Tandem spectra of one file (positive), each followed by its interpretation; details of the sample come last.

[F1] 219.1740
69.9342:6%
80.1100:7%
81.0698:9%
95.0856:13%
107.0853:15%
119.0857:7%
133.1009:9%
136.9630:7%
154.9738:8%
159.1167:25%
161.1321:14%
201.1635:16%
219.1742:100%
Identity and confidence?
The ion is C15H23O+. Elutes at 7.1 min.

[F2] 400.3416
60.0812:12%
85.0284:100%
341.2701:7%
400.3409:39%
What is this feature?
The ion is C23H46NO4+. Likely class: Fatty Acyls. Elutes at 6.8 min.

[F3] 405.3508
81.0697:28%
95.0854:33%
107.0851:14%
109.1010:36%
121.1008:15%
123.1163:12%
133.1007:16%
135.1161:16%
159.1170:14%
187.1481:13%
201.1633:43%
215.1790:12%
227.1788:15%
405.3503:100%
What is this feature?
The ion is C30H45+. Elutes at 7.1 min.

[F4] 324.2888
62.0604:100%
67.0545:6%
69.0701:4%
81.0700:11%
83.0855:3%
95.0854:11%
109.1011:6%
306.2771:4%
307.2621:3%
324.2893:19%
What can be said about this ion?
Lipid NAE 18:2 (C20H37NO2, [M+H]+); chains and positions are not fixed. Elutes at 7.0 min.

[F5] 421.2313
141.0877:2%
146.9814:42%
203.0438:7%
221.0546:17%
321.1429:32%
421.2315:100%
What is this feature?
C18H39NaO7P+; most likely C18H39O7P as [M+Na]+. No structure assigned. Likely class: Organic phosphoric acids and derivatives. Elutes at 6.6 min.
Possible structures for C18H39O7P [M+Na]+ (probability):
  Tri(butoxyethyl)phosphate, CCCCOCCOP(=O)(OCCOCCCC)OCCOCCCC (0.17)
  other (0.83)

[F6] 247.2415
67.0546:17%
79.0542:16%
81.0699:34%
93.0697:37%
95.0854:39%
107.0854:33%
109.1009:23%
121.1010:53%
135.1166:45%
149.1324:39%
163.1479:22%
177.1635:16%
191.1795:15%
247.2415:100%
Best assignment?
The ion is C18H31+. Elutes at 6.9 min.

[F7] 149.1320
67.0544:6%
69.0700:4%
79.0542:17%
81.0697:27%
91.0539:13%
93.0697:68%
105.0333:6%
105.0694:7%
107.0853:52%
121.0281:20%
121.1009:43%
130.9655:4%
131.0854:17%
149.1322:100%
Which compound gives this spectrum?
The ion is C11H17+. Elutes at 6.4 min.

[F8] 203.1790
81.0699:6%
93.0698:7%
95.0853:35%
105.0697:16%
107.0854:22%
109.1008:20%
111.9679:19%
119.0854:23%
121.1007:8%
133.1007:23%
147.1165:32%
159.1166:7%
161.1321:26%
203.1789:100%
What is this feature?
The ion is C15H23+. Elutes at 6.3 min.

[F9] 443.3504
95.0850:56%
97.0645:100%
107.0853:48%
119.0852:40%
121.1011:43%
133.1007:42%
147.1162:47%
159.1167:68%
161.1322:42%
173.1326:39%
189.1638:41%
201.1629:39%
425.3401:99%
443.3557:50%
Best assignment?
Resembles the [M+H]+ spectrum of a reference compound (C=C(C)C1CCC2(C(=O)O)CCC3(C)C(CCC4C5(C)CCC(=O)C(C)(C)C5C(O)CC43C)C12, m/z 471.3469); the precursor differs by -CO. That gives C29H46O3 ([M+H]+). The link is tentative. Elutes at 6.5 min.

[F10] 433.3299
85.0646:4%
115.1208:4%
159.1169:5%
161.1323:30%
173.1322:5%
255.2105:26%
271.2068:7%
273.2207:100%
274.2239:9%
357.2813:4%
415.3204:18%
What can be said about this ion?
The ion is C27H45O4+. Elutes at 6.7 min.

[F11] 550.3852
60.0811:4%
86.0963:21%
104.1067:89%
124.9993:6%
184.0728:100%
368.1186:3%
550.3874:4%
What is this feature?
[M+H]+ of LPC 20:1, C28H56NO7P (rule-based lipid annotation). Double-bond position and branching are not determined. Elutes at 7.0 min.

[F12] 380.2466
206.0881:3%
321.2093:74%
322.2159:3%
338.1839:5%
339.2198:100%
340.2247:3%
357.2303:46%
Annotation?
Not annotated. Elutes at 7.0 min.

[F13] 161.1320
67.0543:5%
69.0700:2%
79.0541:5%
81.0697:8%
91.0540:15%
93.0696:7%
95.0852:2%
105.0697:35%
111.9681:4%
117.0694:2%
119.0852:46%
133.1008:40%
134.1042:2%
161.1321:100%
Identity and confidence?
The ion is C12H17+. Elutes at 6.5 min.

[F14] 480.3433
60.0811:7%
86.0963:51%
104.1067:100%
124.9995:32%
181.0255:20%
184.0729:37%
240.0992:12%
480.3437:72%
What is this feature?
The ion is C24H51NO6P+. Likely class: Glycerophospholipids. Elutes at 6.5 min.

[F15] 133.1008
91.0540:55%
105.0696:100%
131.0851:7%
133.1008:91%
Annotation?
The ion is C10H13+. Elutes at 6.4 min.

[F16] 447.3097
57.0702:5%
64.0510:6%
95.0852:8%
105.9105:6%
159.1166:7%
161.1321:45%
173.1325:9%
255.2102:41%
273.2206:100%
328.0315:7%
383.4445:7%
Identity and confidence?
C27H43O5+; most likely C27H42O5 as [M+H]+. No structure assigned. Elutes at 6.3 min.
Possible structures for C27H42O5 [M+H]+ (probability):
  CC1COC2(OC3CC4C5CCC6CC(O)CCC6(C)C5CCC4(C)C3C2C)C(O)C1=O (0.30)
  CC1C2C(CC3C4CCC5CC(O)CCC5(C)C4CCC32C)OC12CCC(C(=O)O)CO2 (in silico) (0.04)
  other (0.66)

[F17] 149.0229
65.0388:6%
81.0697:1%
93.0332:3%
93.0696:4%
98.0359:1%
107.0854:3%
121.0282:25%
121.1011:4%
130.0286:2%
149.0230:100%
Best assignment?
The ion is C8H5O3+. Elutes at 6.7 min.

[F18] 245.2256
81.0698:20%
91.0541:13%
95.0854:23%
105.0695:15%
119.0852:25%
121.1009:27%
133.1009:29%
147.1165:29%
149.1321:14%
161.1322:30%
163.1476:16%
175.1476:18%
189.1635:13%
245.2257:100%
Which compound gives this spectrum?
The ion is C18H29+. Elutes at 6.4 min.

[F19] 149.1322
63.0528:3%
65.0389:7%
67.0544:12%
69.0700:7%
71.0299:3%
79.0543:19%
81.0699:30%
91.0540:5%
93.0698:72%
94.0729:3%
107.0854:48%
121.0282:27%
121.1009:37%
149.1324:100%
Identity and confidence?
The ion is C11H17+. Elutes at 7.0 min.

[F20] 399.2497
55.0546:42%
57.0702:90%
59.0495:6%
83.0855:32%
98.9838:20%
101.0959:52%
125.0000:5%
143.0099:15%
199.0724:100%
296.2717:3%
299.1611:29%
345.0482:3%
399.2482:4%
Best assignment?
Best structure, with high confidence: Tri(butoxyethyl)phosphate, CCCCOCCOP(=O)(OCCOCCCC)OCCOCCCC (C18H39O7P, [M+H]+). Likely class: Organic phosphoric acids and derivatives. Elutes at 6.5 min.
Possible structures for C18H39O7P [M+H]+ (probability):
  Tri(butoxyethyl)phosphate, CCCCOCCOP(=O)(OCCOCCCC)OCCOCCCC (0.97)
  other (0.03)

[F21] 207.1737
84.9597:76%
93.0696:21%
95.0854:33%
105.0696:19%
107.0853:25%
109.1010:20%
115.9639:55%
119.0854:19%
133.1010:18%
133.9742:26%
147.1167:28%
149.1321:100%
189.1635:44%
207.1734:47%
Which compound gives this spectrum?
The ion is C14H23O+. Elutes at 7.1 min.

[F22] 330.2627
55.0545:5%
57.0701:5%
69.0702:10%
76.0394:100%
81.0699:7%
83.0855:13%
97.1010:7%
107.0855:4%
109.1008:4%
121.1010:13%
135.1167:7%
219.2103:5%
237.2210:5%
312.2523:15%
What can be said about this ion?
[M+H]+ of 3-hydroxyhexadecanoyl glycine (C18H35NO4); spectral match. CCCCCCCCCCCCCC(O)CC(=O)NCC(=O)O Chain isomers are possible. (Organic acids and derivatives > Carboxylic acids and derivatives). Elutes at 6.5 min.

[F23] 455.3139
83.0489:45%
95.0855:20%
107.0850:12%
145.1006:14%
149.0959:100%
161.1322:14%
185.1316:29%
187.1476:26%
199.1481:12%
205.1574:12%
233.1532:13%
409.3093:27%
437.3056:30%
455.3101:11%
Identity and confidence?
The ion is C29H43O4+. Elutes at 6.5 min.

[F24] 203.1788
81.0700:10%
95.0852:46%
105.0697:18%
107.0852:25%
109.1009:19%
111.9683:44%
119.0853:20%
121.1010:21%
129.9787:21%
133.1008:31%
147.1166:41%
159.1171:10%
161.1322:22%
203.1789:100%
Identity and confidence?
The ion is C15H23+. Elutes at 7.0 min.

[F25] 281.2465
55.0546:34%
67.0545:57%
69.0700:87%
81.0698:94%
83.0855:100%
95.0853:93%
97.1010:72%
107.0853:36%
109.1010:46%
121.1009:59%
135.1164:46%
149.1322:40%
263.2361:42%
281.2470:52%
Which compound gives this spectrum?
The ion is C18H33O2+. Likely class: Fatty Acyls. Elutes at 6.4 min.

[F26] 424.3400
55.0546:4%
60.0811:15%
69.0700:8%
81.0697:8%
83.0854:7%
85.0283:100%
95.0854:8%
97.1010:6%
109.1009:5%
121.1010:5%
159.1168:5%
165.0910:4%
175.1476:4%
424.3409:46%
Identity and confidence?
The ion is C25H46NO4+. Likely class: Fatty Acyls. Elutes at 6.5 min.

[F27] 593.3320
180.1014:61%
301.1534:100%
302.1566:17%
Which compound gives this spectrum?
The ion is C33H45N4O6+. Likely class: Tetrapyrroles and derivatives. Elutes at 6.6 min.

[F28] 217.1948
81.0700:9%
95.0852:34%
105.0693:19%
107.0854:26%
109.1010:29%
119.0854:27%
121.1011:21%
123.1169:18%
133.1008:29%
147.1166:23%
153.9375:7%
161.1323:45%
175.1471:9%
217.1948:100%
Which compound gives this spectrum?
The ion is C16H25+. Elutes at 7.1 min.

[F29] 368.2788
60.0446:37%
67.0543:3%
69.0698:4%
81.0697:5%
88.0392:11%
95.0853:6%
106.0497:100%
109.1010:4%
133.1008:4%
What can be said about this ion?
The ion is C21H38NO4+. Likely class: Carboxylic acids and derivatives. Elutes at 6.7 min.

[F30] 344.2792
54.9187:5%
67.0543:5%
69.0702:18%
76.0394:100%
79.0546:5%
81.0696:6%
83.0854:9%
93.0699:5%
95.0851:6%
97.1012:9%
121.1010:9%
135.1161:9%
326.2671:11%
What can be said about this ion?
The ion is C19H38NO4+. Likely class: Carboxylic acids and derivatives. Elutes at 6.8 min.

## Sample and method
Organism or sample type: Mus musculus
Instrument: Q Exactive
This injection: latitude and longitude as deposited: 42.06 N, 87.67 W; time: necropsy; method: C18 reverse phase, positive mode, Q Exactive; extract: methanol-water (1:1); strain: C57BL/6N; treatment: MV; material: stool; sleep: ad libitum
Data set: ONR Primary - Stool
